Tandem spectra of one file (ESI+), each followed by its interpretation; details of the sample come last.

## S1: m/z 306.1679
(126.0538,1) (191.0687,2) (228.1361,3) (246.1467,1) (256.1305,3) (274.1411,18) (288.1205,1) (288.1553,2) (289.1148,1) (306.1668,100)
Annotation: C17H24NO4+; most likely C17H23NO4 as [M+H]+. No structure assigned. (p = 0.83). Elutes at 111 s.
Fragment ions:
126.0538 C6H8NO2+
191.0687 C11H11O3+
228.1361 C15H18NO+ loss of C2H6O3
246.1467 C15H20NO2+ loss of C2H4O2
256.1305 C16H18NO2+ loss of CH6O2
274.1411 C16H20NO3+ loss of CH4O
306.1668 precursor
Chance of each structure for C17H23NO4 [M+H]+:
COC1CC=C2CCN3CCCC4(O)COC(=O)C=C4C23C1, p=0.34
COC1CC=C2CCN3CCCC4(CO)OC(=O)C=C4C23C1, p=0.09
other, p=0.57

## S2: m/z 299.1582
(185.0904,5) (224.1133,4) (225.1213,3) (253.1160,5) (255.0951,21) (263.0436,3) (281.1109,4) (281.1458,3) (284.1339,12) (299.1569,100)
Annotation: C14H23N2O5+; most likely C14H22N2O5 as [M+H]+. No structure assigned. (p = 0.92). Elutes at 96 s.
Fragment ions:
185.0904 C8H13N2O3+
224.1133 C11H16N2O3+•
225.1213 C11H17N2O3+ loss of C3H6O2
253.1160 C12H17N2O4+ loss of C2H6O
255.0951 C11H15N2O5+ loss of C3H8
284.1339 C13H20N2O5+•
299.1569 precursor

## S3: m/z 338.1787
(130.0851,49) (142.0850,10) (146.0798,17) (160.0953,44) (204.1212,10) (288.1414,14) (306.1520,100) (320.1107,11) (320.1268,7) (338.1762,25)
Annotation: C14H28NO8+; most likely C14H27NO8 as [M+H]+. No structure assigned. (p = 0.94). Elutes at 105 s.
Fragment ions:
130.0851 C6H12NO2+
142.0850 C7H12NO2+
146.0798 C6H12NO3+
160.0953 C7H14NO3+
204.1212 C9H18NO4+
288.1414 C13H22NO6+ loss of CH6O2
306.1520 C13H24NO7+ loss of CH4O
338.1762 precursor

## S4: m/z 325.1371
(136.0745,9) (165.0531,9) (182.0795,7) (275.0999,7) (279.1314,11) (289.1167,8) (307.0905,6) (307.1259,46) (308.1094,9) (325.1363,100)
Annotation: C15H21N2O6+; most likely C15H20N2O6 as [M+H]+. No structure assigned. (p = 0.94). Elutes at 112 s.
Fragment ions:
136.0745 C8H10NO+
165.0531 C9H9O3+
182.0795 C9H12NO3+
275.0999 C14H15N2O4+ loss of CH6O2
279.1314 C14H19N2O4+ loss of CH2O2
289.1167 C15H17N2O4+ loss of 2 H2O
307.1259 C15H19N2O5+ loss of H2O
308.1094 C15H18NO6+ loss of NH3
325.1363 precursor

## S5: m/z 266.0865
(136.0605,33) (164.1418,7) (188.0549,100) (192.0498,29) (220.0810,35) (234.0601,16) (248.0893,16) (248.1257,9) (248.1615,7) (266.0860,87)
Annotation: C10H12N5O4+; most likely C10H11N5O4 as [M+H]+. No structure assigned. (p = 0.96). Elutes at 98 s.
Fragment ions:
136.0605 C5H6N5+
188.0549 C8H6N5O+ loss of C2H6O3
192.0498 C7H6N5O2+ loss of C3H6O2
220.0810 C9H10N5O2+ loss of CH2O2
234.0601 C9H8N5O3+ loss of CH4O
266.0860 precursor
Chance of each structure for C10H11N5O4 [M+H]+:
COC(=O)CC(Nc1ncnc2nc[nH]c12)C(=O)O (in silico), p=0.10
2-(7H-purin-6-ylamino)pentanedioic acid, O=C(O)CCC(Nc1ncnc2nc[nH]c12)C(=O)O, p=0.04
other, p=0.86

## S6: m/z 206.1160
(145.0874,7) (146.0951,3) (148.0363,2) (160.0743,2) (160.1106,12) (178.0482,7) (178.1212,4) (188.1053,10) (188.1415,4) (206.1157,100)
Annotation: Ion formula C12H16NO2+; adduct and structure open. (p = 0.98). Elutes at 106 s.
Fragment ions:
145.0874 C10H11N+•
146.0951 C10H12N+ loss of C2H4O2
160.0743 C10H10NO+ loss of C2H6O
160.1106 C11H14N+ loss of CH2O2
178.1212 C11H16NO+ loss of CO
188.1053 C12H14NO+ loss of H2O
206.1157 precursor

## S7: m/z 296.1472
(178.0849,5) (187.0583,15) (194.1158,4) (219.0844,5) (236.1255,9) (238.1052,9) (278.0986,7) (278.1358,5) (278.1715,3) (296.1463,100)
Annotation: C15H22NO5+; most likely C15H21NO5 as [M+H]+. No structure assigned. (p = 0.84). Elutes at 103 s.
Fragment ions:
178.0849 C10H12NO2+
187.0583 C8H11O5+
194.1158 C11H16NO2+
236.1255 C13H18NO3+ loss of C2H4O2
238.1052 C12H16NO4+ loss of C3H6O
278.1358 C15H20NO4+ loss of H2O
296.1463 precursor

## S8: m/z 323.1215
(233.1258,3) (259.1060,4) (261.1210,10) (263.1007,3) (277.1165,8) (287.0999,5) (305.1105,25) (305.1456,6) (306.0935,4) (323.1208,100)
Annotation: Ion formula C15H19N2O6+; adduct and structure open. (p = 0.99). Elutes at 99 s.
Fragment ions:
233.1258 C13H17N2O2+ loss of C2H2O4
259.1060 C14H15N2O3+ loss of CH2O2 + H2O
261.1210 C14H17N2O3+ loss of CH2O3
263.1007 C13H15N2O4+ loss of C2H4O2
277.1165 C14H17N2O4+ loss of CH2O2
287.0999 C15H15N2O4+ loss of 2 H2O
305.1105 C15H17N2O5+ loss of H2O
306.0935 C15H16NO6+ loss of NH3
323.1208 precursor

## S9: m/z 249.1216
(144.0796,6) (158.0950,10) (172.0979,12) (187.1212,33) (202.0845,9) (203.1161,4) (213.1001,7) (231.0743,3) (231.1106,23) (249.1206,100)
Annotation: C13H17N2O3+; most likely C13H16N2O3 as [M+H]+. No structure assigned. (p = 0.90). Elutes at 95 s.
Fragment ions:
144.0796 C10H10N+
158.0950 C11H12N+ loss of C2H5NO3
172.0979 C11H12N2+•
187.1212 C12H15N2+ loss of CH2O3
202.0845 C12H12NO2+ loss of CH5NO
203.1161 C12H15N2O+ loss of CH2O2
213.1001 C13H13N2O+ loss of 2 H2O
231.1106 C13H15N2O2+ loss of H2O
249.1206 precursor

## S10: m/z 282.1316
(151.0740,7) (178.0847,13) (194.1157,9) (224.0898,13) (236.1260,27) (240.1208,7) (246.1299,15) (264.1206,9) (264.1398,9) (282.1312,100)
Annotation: C14H20NO5+; most likely C14H19NO5 as [M+H]+. No structure assigned. (p = 0.90). Elutes at 105 s.
Fragment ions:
151.0740 C9H11O2+
178.0847 C10H12NO2+
194.1157 C11H16NO2+ loss of C3H4O3
224.0898 C11H14NO4+ loss of C3H6O
236.1260 C13H18NO3+ loss of CH2O2
240.1208 C12H18NO4+ loss of C2H2O
264.1206 C14H18NO4+ loss of H2O
282.1312 precursor
Chance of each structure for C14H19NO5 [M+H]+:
CC(=O)C=CC=C(C)C1CNC(C(=O)O)C1CC(=O)O (in silico), p=0.22
other, p=0.78

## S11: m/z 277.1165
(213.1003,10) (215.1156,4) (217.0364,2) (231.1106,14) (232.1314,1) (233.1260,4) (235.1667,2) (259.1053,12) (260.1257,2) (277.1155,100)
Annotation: Ion formula C14H17N2O4+; adduct and structure open. (p = 1.00). Elutes at 93 s.
Fragment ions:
213.1003 C13H13N2O+ loss of CH2O2 + H2O
215.1156 C13H15N2O+ loss of CH2O3
231.1106 C13H15N2O2+ loss of CH2O2
233.1260 C13H17N2O2+ loss of CO2
259.1053 C14H15N2O3+ loss of H2O
277.1155 precursor

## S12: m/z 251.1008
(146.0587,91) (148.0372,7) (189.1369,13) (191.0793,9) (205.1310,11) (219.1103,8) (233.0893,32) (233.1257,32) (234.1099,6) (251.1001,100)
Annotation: Ion formula C12H15N2O4+; adduct and structure open. (p = 0.98). Elutes at 109 s.
Fragment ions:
146.0587 C9H8NO+
148.0372 C8H6NO2+
191.0793 C10H11N2O2+ loss of C2H4O2
233.0893 C12H13N2O3+ loss of H2O
251.1001 precursor

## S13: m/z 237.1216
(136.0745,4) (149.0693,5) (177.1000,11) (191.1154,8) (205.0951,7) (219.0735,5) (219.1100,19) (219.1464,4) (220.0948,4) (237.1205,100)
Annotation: Ion formula C12H17N2O3+; adduct and structure open. (p = 1.00). Elutes at 113 s.
Fragment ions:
136.0745 C8H10NO+
149.0693 C8H9N2O+ loss of C4H8O2
177.1000 C10H13N2O+ loss of C2H4O2
191.1154 C11H15N2O+ loss of CH2O2
205.0951 C11H13N2O2+ loss of CH4O
219.1100 C12H15N2O2+ loss of H2O
220.0948 C12H14NO3+ loss of NH3
237.1205 precursor

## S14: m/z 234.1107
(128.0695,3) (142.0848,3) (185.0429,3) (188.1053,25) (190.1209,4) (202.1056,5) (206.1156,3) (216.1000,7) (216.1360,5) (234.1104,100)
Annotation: Ion formula C13H16NO3+; adduct and structure open. (p = 1.00). Elutes at 106 s.
Fragment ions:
128.0695 C6H10NO2+
142.0848 C7H12NO2+ loss of C6H4O
188.1053 C12H14NO+ loss of CH2O2
190.1209 C12H16NO+ loss of CO2
206.1156 C12H16NO2+ loss of CO
216.1000 C13H14NO2+ loss of H2O
234.1104 precursor

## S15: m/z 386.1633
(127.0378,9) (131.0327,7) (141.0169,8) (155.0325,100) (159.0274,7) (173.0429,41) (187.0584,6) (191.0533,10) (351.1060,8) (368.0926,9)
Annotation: C14H28NO11+; most likely C14H24O11 as [M+NH4]+. No structure assigned. Likely class: Organooxygen compounds. (p = 0.99). Elutes at 92 s.
Fragment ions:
127.0378 C6H7O3+
131.0327 C5H7O4+
141.0169 C6H5O4+
155.0325 C7H7O4+
159.0274 C6H7O5+
173.0429 C7H9O5+
187.0584 C8H11O5+
191.0533 C7H11O6+

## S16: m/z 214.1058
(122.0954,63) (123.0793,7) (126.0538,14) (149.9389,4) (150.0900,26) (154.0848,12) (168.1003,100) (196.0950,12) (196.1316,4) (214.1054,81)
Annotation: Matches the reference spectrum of kainic acid. Formula C10H15NO4, ion [M+H]+, structure C=C(C)C1CNC(C(=O)O)C1CC(=O)O. Elutes at 98 s.
Fragment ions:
122.0954 C8H12N+ loss of C2H4O4
123.0793 C8H11O+ loss of C2H5NO3
126.0538 C6H8NO2+ loss of C4H8O2
150.0900 C9H12NO+ loss of CH2O2 + H2O
154.0848 C8H12NO2+ loss of C2H4O2
168.1003 C9H14NO2+ loss of CH2O2
196.0950 C10H14NO3+ loss of H2O
214.1054 precursor

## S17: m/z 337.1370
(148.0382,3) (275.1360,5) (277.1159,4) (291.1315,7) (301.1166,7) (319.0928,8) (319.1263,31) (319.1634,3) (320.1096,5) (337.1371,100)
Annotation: C16H21N2O6+; most likely C16H20N2O6 as [M+H]+. No structure assigned. (p = 0.75). Elutes at 105 s.
Fragment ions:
148.0382 C8H6NO2+
275.1360 C15H19N2O3+ loss of CH2O3
277.1159 C14H17N2O4+ loss of C2H4O2
291.1315 C15H19N2O4+ loss of CH2O2
319.1263 C16H19N2O5+ loss of H2O
320.1096 C16H18NO6+ loss of NH3
337.1371 precursor

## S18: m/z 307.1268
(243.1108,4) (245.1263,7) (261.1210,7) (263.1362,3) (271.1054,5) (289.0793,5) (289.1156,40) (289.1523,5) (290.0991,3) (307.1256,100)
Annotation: Ion formula C15H19N2O5+; adduct and structure open. (p = 0.99). Elutes at 101 s.
Fragment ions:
243.1108 C14H15N2O2+ loss of CH2O2 + H2O
245.1263 C14H17N2O2+ loss of CH2O3
261.1210 C14H17N2O3+ loss of CH2O2
263.1362 C14H19N2O3+ loss of CO2
271.1054 C15H15N2O3+ loss of 2 H2O
289.1156 C15H17N2O4+ loss of H2O
290.0991 C15H16NO5+ loss of NH3
307.1256 precursor

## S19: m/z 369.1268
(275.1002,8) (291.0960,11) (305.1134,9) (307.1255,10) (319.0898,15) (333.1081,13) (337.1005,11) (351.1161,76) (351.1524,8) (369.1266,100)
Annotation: C16H21N2O8+; most likely C16H20N2O8 as [M+H]+. No structure assigned. (p = 0.83). Elutes at 102 s.
Fragment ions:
275.1002 C14H15N2O4+ loss of C2H6O4
307.1255 C15H19N2O5+ loss of CH2O3
319.0898 C15H15N2O6+ loss of CH6O2
337.1005 C15H17N2O7+ loss of CH4O
351.1161 C16H19N2O7+ loss of H2O
369.1266 precursor

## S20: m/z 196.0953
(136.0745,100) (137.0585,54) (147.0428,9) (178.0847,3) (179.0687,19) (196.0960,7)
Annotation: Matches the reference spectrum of Tyrosine methyl ester. Formula C10H13NO3, ion [M+H]+, structure NC(Cc1ccc(O)cc1)C(=O)OC. Elutes at 104 s.
Fragment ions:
136.0745 C8H10NO+ tyrosine immonium
137.0585 C8H9O2+ loss of C2H5NO
147.0428 C9H7O2+ loss of CH7NO
179.0687 C10H11O3+ loss of NH3
196.0960 precursor

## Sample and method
Listed for the study as a whole: Synechococcus, environmental samples
Instrument: Orbitrap Fusion
Preparation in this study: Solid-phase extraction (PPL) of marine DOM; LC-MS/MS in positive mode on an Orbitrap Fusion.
Method: positive mode MS2, Orbitrap Fusion
Material: algal extract diluted in marine DOM
Project: DOM Interlab-LCMS 2021 - lab20
Tags: DOM, Inter-Lab study
Repository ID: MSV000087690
